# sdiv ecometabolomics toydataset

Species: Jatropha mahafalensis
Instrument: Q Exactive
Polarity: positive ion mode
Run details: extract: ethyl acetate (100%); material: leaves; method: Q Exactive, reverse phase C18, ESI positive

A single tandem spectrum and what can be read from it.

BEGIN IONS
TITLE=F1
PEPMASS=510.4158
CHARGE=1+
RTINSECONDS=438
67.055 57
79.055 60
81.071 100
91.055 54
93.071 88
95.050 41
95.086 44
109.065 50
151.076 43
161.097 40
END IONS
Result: Tentative composition C30H56NO5+.
Assigned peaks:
  67.055 = C5H7+
  79.055 = C6H7+
  81.071 = C6H9+
  91.055 = C7H7+
  93.071 = C7H9+
  95.050 = C6H7O+
  95.086 = C7H11+
  109.065 = C7H9O+
  151.076 = C9H11O2+
  161.097 = C11H13O+
